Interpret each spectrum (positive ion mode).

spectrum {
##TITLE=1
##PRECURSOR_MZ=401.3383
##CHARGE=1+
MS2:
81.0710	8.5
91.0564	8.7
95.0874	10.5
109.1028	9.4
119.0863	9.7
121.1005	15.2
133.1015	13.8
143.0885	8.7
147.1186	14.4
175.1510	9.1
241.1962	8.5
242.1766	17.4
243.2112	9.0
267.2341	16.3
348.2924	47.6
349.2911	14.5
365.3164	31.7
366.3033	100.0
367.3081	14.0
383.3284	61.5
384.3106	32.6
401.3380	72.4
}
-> Likely formula C22H44N2O4 ([M+H]+, ion C22H45N2O4+). (p = 0.88). tR 302 s.
Assigned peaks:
m/z 81.0710 C6H9+
m/z 109.1028 C8H13+
m/z 119.0863 C9H11+
m/z 133.1015 C10H13+
m/z 147.1186 C11H15+
m/z 242.1766 C13H24NO3+ loss of C9H21NO
m/z 267.2341 C17H31O2+ loss of C5H14N2O2
m/z 348.2924 C22H38NO2+ loss of 2 H2O + NH3
m/z 365.3164 C22H41N2O2+ loss of 2 H2O
m/z 366.3033 C22H40NO3+ loss of H2O + NH3
m/z 383.3284 C22H43N2O3+ loss of H2O
m/z 401.3380 C22H45N2O4+ (precursor)

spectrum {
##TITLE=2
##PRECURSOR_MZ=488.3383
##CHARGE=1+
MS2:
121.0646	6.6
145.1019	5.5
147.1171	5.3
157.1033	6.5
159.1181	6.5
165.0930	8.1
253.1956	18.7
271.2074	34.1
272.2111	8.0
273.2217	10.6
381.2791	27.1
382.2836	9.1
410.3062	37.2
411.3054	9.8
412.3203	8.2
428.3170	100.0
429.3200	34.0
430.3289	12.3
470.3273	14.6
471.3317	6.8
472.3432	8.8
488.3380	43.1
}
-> Likely formula C29H45NO5 ([M+H]+, ion C29H46NO5+). Likely class: Steroids and steroid derivatives. (p = 0.94). tR 303 s.
Assigned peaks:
m/z 121.0646 C8H9O+
m/z 145.1019 C11H13+
m/z 147.1171 C11H15+
m/z 159.1181 C12H15+
m/z 253.1956 C19H25+
m/z 271.2074 C19H27O+
m/z 273.2217 C19H29O+
m/z 381.2791 C26H37O2+ loss of C3H9NO3
m/z 410.3062 C27H40NO2+ loss of C2H6O3
m/z 428.3170 C27H42NO3+ loss of C2H4O2
m/z 470.3273 C29H44NO4+ loss of H2O
m/z 488.3380 C29H46NO5+ (precursor)

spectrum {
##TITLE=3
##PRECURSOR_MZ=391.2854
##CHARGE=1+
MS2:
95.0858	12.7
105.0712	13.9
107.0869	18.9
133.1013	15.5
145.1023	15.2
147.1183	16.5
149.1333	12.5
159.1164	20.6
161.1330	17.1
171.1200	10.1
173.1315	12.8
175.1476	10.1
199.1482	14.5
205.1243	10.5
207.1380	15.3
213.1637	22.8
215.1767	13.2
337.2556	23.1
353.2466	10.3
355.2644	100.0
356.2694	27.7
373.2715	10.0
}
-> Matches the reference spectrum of cholic acid. Formula C24H40O5, ion [M+H-H2O]+, structure CC(CCC(=O)O)C1CCC2C3C(O)CC4CC(O)CCC4(C)C3CC(O)C12C. The spectrum does not separate it from 3a,4b,7a-trihydroxy-5b-cholanoic acid (CC(CCC(=O)O)C1CCC2C3C(O)CC4C(O)C(O)CCC4(C)C3CCC12C). (Lipids and lipid-like molecules / Steroids and steroid derivatives). tR 307 s.
Assigned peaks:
m/z 105.0712 C8H9+
m/z 107.0869 C8H11+
m/z 133.1013 C10H13+
m/z 145.1023 C11H13+
m/z 147.1183 C11H15+
m/z 149.1333 C11H17+
m/z 161.1330 C12H17+
m/z 199.1482 C15H19+ loss of C9H20O4
m/z 205.1243 C13H17O2+ loss of C11H22O2
m/z 207.1380 C13H19O2+ loss of C11H20O2
m/z 337.2556 C24H33O+ loss of 3 H2O
m/z 355.2644 C24H35O2+ loss of 2 H2O

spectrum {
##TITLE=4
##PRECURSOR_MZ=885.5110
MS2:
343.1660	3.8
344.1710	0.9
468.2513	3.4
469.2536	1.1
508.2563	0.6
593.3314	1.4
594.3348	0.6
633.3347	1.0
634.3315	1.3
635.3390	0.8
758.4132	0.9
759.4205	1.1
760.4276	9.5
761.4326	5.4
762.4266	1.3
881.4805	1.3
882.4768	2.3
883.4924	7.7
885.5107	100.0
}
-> No annotation. tR 315 s.

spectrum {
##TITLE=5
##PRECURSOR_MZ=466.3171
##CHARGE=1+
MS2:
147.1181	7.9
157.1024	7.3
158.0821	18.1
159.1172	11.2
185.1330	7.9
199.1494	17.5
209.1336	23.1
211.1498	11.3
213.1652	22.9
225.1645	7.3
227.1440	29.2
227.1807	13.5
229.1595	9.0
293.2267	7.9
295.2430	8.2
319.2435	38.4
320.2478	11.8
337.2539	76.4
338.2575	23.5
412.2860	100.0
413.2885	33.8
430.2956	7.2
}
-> [M+H]+ of C26H43NO6. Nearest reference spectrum glycocholic acid, CC(CCC(=O)NCC(=O)O)C1CCC2C3C(O)CC4CC(O)CCC4(C)C3CC(O)C12C; the fit is partial, so an isomer is as likely. The spectrum does not separate it from glycohyocholic acid (CC(CCC(=O)NCC(=O)O)C1CCC2C3C(O)C(O)C4CC(O)CCC4(C)C3CCC12C). Class: Lipids and lipid-like molecules > Steroids and steroid derivatives. tR 318 s.
Assigned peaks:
m/z 147.1181 C11H15+
m/z 157.1024 C12H13+
m/z 158.0821 C7H12NO3+
m/z 159.1172 C12H15+
m/z 185.1330 C14H17+
m/z 199.1494 C15H19+
m/z 209.1336 C16H17+
m/z 211.1498 C16H19+
m/z 213.1652 C16H21+
m/z 225.1645 C17H21+
m/z 227.1440 C16H19O+
m/z 227.1807 C17H23+
m/z 229.1595 C16H21O+
m/z 319.2435 C24H31+ loss of C2H13NO6
m/z 337.2539 C24H33O+ loss of C2H11NO5
m/z 412.2860 C26H38NO3+ loss of 3 H2O

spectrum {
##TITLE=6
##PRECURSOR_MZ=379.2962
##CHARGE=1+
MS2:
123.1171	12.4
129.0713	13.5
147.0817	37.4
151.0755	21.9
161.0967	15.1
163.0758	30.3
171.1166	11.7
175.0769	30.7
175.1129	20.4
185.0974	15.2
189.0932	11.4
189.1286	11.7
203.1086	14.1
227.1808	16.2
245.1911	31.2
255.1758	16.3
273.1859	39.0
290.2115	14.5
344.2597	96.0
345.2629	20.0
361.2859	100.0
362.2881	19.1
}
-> Likely formula C22H38N2O3 ([M+H]+, ion C22H39N2O3+). (p = 0.88). tR 321 s.
Assigned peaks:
m/z 123.1171 C9H15+
m/z 129.0713 C10H9+
m/z 147.0817 C10H11O+
m/z 151.0755 C9H11O2+
m/z 161.0967 C11H13O+
m/z 163.0758 C10H11O2+
m/z 175.0769 C11H11O2+
m/z 175.1129 C12H15O+
m/z 185.0974 C13H13O+ loss of C9H26N2O2
m/z 189.0932 C12H13O2+ loss of C10H26N2O
m/z 189.1286 C13H17O+ loss of C9H22N2O2
m/z 203.1086 C13H15O2+ loss of C9H24N2O
m/z 245.1911 C17H25O+ loss of C5H14N2O2
m/z 344.2597 C22H34NO2+ loss of H2O + NH3
m/z 361.2859 C22H37N2O2+ loss of H2O

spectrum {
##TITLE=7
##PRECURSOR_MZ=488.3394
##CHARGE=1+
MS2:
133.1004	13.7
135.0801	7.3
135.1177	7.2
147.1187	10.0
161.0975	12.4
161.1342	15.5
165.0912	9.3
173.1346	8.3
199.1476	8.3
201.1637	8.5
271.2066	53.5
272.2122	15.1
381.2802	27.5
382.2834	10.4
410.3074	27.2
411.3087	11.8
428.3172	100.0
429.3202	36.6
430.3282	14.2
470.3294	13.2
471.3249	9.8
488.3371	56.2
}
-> Likely formula C29H45NO5 ([M+H]+, ion C29H46NO5+). Likely class: Steroids and steroid derivatives. (p = 0.93). tR 325 s.
Assigned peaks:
m/z 135.1177 C10H15+
m/z 147.1187 C11H15+
m/z 161.0975 C11H13O+
m/z 161.1342 C12H17+
m/z 165.0912 C10H13O2+
m/z 173.1346 C13H17+
m/z 271.2066 C19H27O+
m/z 381.2802 C26H37O2+ loss of C3H9NO3
m/z 410.3074 C27H40NO2+ loss of C2H6O3
m/z 428.3172 C27H42NO3+ loss of C2H4O2
m/z 470.3294 C29H44NO4+ loss of H2O
m/z 488.3371 C29H46NO5+ (precursor)

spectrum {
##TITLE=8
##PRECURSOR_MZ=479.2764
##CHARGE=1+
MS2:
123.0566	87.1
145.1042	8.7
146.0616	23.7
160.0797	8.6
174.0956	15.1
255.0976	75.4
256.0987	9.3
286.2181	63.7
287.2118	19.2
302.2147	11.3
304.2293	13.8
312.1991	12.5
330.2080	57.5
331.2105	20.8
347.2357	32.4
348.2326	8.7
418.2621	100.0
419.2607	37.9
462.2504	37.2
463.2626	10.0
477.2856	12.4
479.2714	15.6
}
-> Ion formula C25H39N2O7+; adduct and structure open. (p = 0.92). tR 328 s.
Assigned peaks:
m/z 123.0566 C6H7N2O+
m/z 146.0616 C9H8NO+
m/z 286.2181 C19H28NO+ loss of C6H11NO6
m/z 302.2147 C19H28NO2+ loss of C6H11NO5
m/z 304.2293 C19H30NO2+ loss of C6H9NO5
m/z 312.1991 C20H26NO2+ loss of C5H13NO5
m/z 330.2080 C20H28NO3+ loss of C5H11NO4
m/z 347.2357 C20H31N2O3+ loss of C5H8O4
m/z 348.2326 C24H30NO+ loss of CH9NO6
m/z 418.2621 C24H36NO5+ loss of CH3NO2
m/z 462.2504 C25H36NO7+ loss of NH3

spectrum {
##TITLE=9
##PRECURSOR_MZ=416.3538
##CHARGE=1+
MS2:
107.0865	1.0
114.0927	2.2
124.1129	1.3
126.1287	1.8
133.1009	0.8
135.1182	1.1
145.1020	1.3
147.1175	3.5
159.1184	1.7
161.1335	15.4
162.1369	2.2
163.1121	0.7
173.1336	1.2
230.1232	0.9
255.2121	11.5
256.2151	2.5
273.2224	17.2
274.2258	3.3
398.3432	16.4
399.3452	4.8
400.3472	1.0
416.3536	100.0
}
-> Level 2: Tomatidine | C27H45NO2 | [M+H]+ | CC1CCC2(NC1)OC1CC3C4CCC5CC(O)CCC5(C)C4CCC3(C)C1C2C A positional isomer or stereoisomer could give the same spectrum. Compound class: Lipids and lipid-like molecules > Steroids and steroid derivatives. tR 332 s.
Assigned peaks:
m/z 107.0865 C8H11+
m/z 114.0927 C6H12NO+
m/z 124.1129 C8H14N+
m/z 126.1287 C8H16N+
m/z 135.1182 C10H15+
m/z 145.1020 C11H13+
m/z 147.1175 C11H15+
m/z 159.1184 C12H15+
m/z 161.1335 C12H17+
m/z 255.2121 C19H27+ loss of C8H19NO2
m/z 273.2224 C19H29O+ loss of C8H17NO
m/z 398.3432 C27H44NO+ loss of H2O
m/z 416.3536 C27H46NO2+ (precursor)

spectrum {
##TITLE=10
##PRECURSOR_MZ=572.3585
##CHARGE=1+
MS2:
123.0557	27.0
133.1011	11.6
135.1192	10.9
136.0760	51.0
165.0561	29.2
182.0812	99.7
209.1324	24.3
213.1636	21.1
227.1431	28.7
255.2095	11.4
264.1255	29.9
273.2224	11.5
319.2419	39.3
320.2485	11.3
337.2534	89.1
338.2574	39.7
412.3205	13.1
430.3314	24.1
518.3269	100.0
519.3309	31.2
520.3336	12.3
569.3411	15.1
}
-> Tyr-CA, CC(CCC(=O)NC(Cc1ccc(O)cc1)C(=O)O)C1CCC2C3C(O)CC4CC(O)CCC4(C)C3CC(O)C12C or a close isomer (C33H49NO7, [M+H]+). Likely class: Steroids and steroid derivatives. (p = 0.93). tR 333 s.
Chance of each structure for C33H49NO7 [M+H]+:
Tyr-CA, CC(CCC(=O)NC(Cc1ccc(O)cc1)C(=O)O)C1CCC2C3C(O)CC4CC(O)CCC4(C)C3CC(O)C12C, p=0.40
CC(CCC(=O)NC(Cc1ccc(O)cc1)C(=O)O)C1C(O)CC2C3C(O)CC4CC(O)CCC4(C)C3CCC21C (in silico), p=0.03
other, p=0.57
Assigned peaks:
m/z 133.1011 C10H13+
m/z 136.0760 C8H10NO+
m/z 165.0561 C9H9O3+
m/z 264.1255 C14H18NO4+
m/z 273.2224 C19H29O+
m/z 337.2534 C24H33O+

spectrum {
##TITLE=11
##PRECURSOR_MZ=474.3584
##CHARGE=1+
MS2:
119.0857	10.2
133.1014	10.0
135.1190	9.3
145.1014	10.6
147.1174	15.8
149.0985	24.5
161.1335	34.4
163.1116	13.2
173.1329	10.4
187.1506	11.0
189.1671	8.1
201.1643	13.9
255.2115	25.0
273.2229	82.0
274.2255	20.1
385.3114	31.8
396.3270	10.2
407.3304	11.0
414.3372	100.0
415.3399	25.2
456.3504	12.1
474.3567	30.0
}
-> Ion formula C29H48NO4+; adduct and structure open. Likely class: Steroids and steroid derivatives. (p = 0.99). tR 335 s.
Assigned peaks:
m/z 119.0857 C9H11+
m/z 133.1014 C10H13+
m/z 145.1014 C11H13+
m/z 147.1174 C11H15+
m/z 161.1335 C12H17+
m/z 173.1329 C13H17+
m/z 201.1643 C15H21+
m/z 255.2115 C19H27+
m/z 273.2229 C19H29O+
m/z 385.3114 C26H41O2+ loss of C3H7NO2
m/z 396.3270 C27H42NO+ loss of C2H6O3
m/z 414.3372 C27H44NO2+ loss of C2H4O2
m/z 456.3504 C29H46NO3+ loss of H2O
m/z 474.3567 C29H48NO4+ (precursor)

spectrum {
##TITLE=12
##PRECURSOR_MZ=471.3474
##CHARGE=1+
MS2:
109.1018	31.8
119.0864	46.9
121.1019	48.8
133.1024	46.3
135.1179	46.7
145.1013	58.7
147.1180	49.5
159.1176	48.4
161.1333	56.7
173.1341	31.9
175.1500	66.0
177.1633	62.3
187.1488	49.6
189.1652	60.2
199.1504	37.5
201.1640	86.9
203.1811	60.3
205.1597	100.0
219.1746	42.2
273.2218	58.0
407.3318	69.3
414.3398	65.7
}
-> Likely formula C30H46O4 ([M+H]+, ion C30H47O4+). Likely class: Prenol lipids. (p = 0.93). tR 335 s.
Assigned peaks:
m/z 109.1018 C8H13+
m/z 119.0864 C9H11+
m/z 121.1019 C9H13+
m/z 133.1024 C10H13+
m/z 135.1179 C10H15+
m/z 145.1013 C11H13+
m/z 147.1180 C11H15+
m/z 159.1176 C12H15+
m/z 161.1333 C12H17+
m/z 173.1341 C13H17+
m/z 175.1500 C13H19+
m/z 187.1488 C14H19+
m/z 189.1652 C14H21+
m/z 199.1504 C15H19+
m/z 201.1640 C15H21+
m/z 203.1811 C15H23+
m/z 205.1597 C14H21O+
m/z 219.1746 C15H23O+
m/z 273.2218 C19H29O+ loss of C11H18O3
m/z 407.3318 C29H43O+ loss of CH2O2 + H2O

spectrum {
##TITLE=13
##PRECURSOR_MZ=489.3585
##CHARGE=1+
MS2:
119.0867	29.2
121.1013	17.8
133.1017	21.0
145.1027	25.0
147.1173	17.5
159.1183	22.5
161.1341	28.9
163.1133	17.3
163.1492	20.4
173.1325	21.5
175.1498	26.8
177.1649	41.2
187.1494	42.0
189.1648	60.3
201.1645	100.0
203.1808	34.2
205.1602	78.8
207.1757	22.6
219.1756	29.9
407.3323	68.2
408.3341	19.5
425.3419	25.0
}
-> Level 3: C30H48O5 | [M+H]+ | euscaphic acid or isomer | CC1CCC2(C(=O)O)CCC3(C)C(=CCC4C5(C)CC(O)C(O)C(C)(C)C5CCC43C)C2C1(C)O Alternative with the same formula: arjunic acid (CC1(C)CCC2(C(=O)O)CCC3(C)C(=CCC4C5(C)CC(O)C(O)C(C)(C)C5CCC43C)C2C1O). Compound class: Prenol lipids. tR 337 s.
Assigned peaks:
m/z 119.0867 C9H11+
m/z 121.1013 C9H13+
m/z 133.1017 C10H13+
m/z 145.1027 C11H13+
m/z 147.1173 C11H15+
m/z 159.1183 C12H15+
m/z 161.1341 C12H17+
m/z 163.1133 C11H15O+
m/z 175.1498 C13H19+
m/z 177.1649 C13H21+
m/z 187.1494 C14H19+
m/z 189.1648 C14H21+
m/z 201.1645 C15H21+
m/z 205.1602 C14H21O+
m/z 207.1757 C14H23O+
m/z 219.1756 C15H23O+
m/z 407.3323 C29H43O+ loss of CH6O4
m/z 425.3419 C29H45O2+ loss of CH2O2 + H2O

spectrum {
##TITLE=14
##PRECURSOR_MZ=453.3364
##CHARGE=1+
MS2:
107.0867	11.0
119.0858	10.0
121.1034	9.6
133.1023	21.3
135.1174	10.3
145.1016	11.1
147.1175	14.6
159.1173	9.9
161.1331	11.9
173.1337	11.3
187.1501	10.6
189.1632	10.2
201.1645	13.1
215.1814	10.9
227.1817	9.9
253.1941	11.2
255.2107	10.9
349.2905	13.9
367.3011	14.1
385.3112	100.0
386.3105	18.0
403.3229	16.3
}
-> Ion formula C30H45O3+; adduct and structure open. (p = 1.00). tR 338 s.
Chance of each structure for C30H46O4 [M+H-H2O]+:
Gypsogenin, CC1(C)CCC2(C(=O)O)CCC3(C)C(=CCC4C5(C)CCC(O)C(C)(C=O)C5CCC43C)C2C1, p=0.20
C=C(C)C1CCC2(C(=O)O)CCC3(C)C(CCC4C5(C)CCC(=O)C(C)(C)C5C(O)CC43C)C12, p=0.10
other, p=0.70
Assigned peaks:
m/z 107.0867 C8H11+
m/z 119.0858 C9H11+
m/z 133.1023 C10H13+
m/z 135.1174 C10H15+
m/z 145.1016 C11H13+
m/z 147.1175 C11H15+
m/z 159.1173 C12H15+
m/z 161.1331 C12H17+
m/z 173.1337 C13H17+
m/z 187.1501 C14H19+
m/z 201.1645 C15H21+
m/z 215.1814 C16H23+
m/z 227.1817 C17H23+
m/z 349.2905 C26H37+ loss of C4H8O3
m/z 367.3011 C26H39O+ loss of C4H6O2
m/z 385.3112 C26H41O2+ loss of C4H4O
m/z 403.3229 C26H43O3+ loss of C4H2

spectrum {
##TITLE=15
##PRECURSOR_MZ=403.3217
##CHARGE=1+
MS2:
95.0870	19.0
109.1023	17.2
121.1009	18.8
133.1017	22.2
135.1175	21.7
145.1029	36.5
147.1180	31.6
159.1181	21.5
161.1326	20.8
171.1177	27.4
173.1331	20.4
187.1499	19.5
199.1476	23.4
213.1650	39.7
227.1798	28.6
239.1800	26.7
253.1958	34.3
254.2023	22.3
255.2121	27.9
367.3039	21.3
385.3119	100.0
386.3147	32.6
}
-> Ion formula C26H43O3+; adduct and structure open. Likely class: Steroids and steroid derivatives. (p = 1.00) Possibly an in-source product of scan 14. tR 339 s.
Assigned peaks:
m/z 95.0870 C7H11+
m/z 109.1023 C8H13+
m/z 133.1017 C10H13+
m/z 135.1175 C10H15+
m/z 145.1029 C11H13+
m/z 147.1180 C11H15+
m/z 159.1181 C12H15+
m/z 161.1326 C12H17+
m/z 171.1177 C13H15+
m/z 173.1331 C13H17+
m/z 187.1499 C14H19+
m/z 213.1650 C16H21+ loss of C10H22O3
m/z 227.1798 C17H23+ loss of C9H20O3
m/z 255.2121 C19H27+ loss of C7H16O3
m/z 367.3039 C26H39O+ loss of 2 H2O
m/z 385.3119 C26H41O2+ loss of H2O

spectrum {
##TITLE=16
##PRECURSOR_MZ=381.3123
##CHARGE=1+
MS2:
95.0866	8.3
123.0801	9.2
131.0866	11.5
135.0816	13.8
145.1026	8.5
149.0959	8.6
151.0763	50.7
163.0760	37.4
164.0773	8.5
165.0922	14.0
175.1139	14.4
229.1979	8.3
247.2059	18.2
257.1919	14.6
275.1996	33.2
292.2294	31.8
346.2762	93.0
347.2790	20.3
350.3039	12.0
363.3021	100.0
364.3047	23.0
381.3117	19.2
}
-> Best ion formula, uncertain: C22H41N2O3+. (p = 0.55). tR 341 s.
Assigned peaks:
m/z 95.0866 C7H11+
m/z 131.0866 C10H11+
m/z 135.0816 C9H11O+
m/z 145.1026 C11H13+
m/z 151.0763 C9H11O2+
m/z 163.0760 C10H11O2+
m/z 165.0922 C10H13O2+
m/z 175.1139 C12H15O+
m/z 247.2059 C17H27O+ loss of C5H14N2O2
m/z 292.2294 C18H30NO2+ loss of C4H11NO
m/z 346.2762 C22H36NO2+ loss of H2O + NH3
m/z 363.3021 C22H39N2O2+ loss of H2O
m/z 381.3117 C22H41N2O3+ (precursor)

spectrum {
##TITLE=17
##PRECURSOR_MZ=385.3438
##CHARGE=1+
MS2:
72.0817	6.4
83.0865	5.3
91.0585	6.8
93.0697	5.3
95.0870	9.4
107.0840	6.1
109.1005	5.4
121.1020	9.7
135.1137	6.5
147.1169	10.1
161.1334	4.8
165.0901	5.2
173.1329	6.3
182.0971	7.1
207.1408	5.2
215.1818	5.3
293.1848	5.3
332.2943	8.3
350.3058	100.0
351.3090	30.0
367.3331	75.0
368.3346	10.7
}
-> Likely formula C22H44N2O3 ([M+H]+, ion C22H45N2O3+). (p = 0.93). tR 343 s.
Assigned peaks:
m/z 72.0817 C4H10N+
m/z 83.0865 C6H11+
m/z 93.0697 C7H9+
m/z 95.0870 C7H11+
m/z 121.1020 C9H13+
m/z 135.1137 C5H15N2O2+
m/z 147.1169 C11H15+
m/z 161.1334 C12H17+
m/z 173.1329 C13H17+
m/z 350.3058 C22H40NO2+ loss of H2O + NH3
m/z 367.3331 C22H43N2O2+ loss of H2O

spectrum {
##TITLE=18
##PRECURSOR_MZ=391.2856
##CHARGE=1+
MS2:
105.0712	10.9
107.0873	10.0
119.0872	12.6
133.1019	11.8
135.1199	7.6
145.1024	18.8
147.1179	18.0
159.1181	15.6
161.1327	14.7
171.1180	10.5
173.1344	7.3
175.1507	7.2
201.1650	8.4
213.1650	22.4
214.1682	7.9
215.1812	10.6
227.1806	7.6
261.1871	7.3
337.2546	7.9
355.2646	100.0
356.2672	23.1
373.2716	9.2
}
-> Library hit: cholic acid; C24H40O5; [M+H-H2O]+; CC(CCC(=O)O)C1CCC2C3C(O)CC4CC(O)CCC4(C)C3CC(O)C12C. The isomer CC(CCC(=O)O)C1CCC2(O)C3C(O)CC4CC(O)CCC4(C)C3CCC12C fits about as well. Compound class: Lipids and lipid-like molecules / Steroids and steroid derivatives. tR 344 s.
Assigned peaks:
m/z 105.0712 C8H9+
m/z 119.0872 C9H11+
m/z 133.1019 C10H13+
m/z 145.1024 C11H13+
m/z 147.1179 C11H15+
m/z 159.1181 C12H15+
m/z 161.1327 C12H17+
m/z 171.1180 C13H15+
m/z 173.1344 C13H17+
m/z 201.1650 C15H21+ loss of C9H18O4
m/z 213.1650 C16H21+ loss of C8H18O4
m/z 215.1812 C16H23+ loss of C8H16O4
m/z 227.1806 C17H23+ loss of C7H16O4
m/z 261.1871 C17H25O2+ loss of C7H14O2
m/z 337.2546 C24H33O+ loss of 3 H2O
m/z 355.2646 C24H35O2+ loss of 2 H2O

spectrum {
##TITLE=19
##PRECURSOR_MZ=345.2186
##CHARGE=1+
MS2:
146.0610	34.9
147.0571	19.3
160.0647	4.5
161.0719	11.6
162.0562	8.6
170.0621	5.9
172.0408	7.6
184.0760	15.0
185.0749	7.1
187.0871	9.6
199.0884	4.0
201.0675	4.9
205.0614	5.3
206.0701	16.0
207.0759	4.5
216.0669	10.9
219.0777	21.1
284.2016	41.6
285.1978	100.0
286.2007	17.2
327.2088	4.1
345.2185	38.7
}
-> Likely formula C20H28N2O3 ([M+H]+, ion C20H29N2O3+). (p = 0.85). tR 352 s.
Assigned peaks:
m/z 146.0610 C9H8NO+ loss of C11H21NO2
m/z 147.0571 C8H7N2O+ loss of C12H22O2
m/z 161.0719 C9H9N2O+ loss of C11H20O2
m/z 162.0562 C9H8NO2+ loss of C11H21NO
m/z 172.0408 C10H6NO2+ loss of C10H23NO
m/z 184.0760 C12H10NO+ loss of C8H19NO2
m/z 187.0871 C11H11N2O+ loss of C9H18O2
m/z 201.0675 C11H9N2O2+ loss of C9H20O
m/z 205.0614 C10H9N2O3+ loss of C10H20
m/z 206.0701 C10H10N2O3+•
m/z 216.0669 C12H10NO3+ loss of C8H19N
m/z 219.0777 C11H11N2O3+ loss of C9H18
m/z 284.2016 C19H26NO+ loss of CH3NO2
m/z 285.1978 C18H25N2O+ loss of C2H4O2
m/z 327.2088 C20H27N2O2+ loss of H2O
m/z 345.2185 C20H29N2O3+ (precursor)

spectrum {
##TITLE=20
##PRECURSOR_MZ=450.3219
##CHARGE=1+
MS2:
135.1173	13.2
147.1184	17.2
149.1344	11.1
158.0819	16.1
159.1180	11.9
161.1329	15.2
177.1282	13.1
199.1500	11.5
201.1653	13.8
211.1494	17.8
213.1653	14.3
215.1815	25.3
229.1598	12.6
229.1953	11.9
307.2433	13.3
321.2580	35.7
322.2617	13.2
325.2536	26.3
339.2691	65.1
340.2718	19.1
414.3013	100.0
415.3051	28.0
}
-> C26H43NO5, seen as [M+H]+. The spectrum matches glycodeoxycholic acid, CC(CCC(=O)NCC(=O)O)C1CCC2C3CCC4CC(O)CCC4(C)C3CC(O)C12C (MSI level 2). No standard was run, so an isomer is possible. (Lipids and lipid-like molecules / Steroids and steroid derivatives). tR 355 s.
Assigned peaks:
m/z 135.1173 C10H15+
m/z 147.1184 C11H15+
m/z 158.0819 C7H12NO3+ from *C(C)CCC(=O)NCC(=O)O
m/z 159.1180 C12H15+
m/z 161.1329 C12H17+
m/z 177.1282 C12H17O+
m/z 199.1500 C15H19+
m/z 201.1653 C15H21+
m/z 211.1494 C16H19+
m/z 213.1653 C16H21+
m/z 215.1815 C16H23+
m/z 229.1598 C16H21O+
m/z 229.1953 C17H25+
m/z 321.2580 C24H33+ loss of C2H11NO5
m/z 339.2691 C24H35O+ loss of C2H9NO4
m/z 414.3013 C26H40NO3+ loss of 2 H2O

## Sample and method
Source given for the study: food metagenome
MS platform: maXis
Preparation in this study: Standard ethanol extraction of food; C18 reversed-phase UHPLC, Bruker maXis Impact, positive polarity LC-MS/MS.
Sample metadata: method: C18 RP-UHPLC, positive polarity, maXis Impact; material: food; extract: ethanol
Dataset: GFOP - Food - Plate9 complex
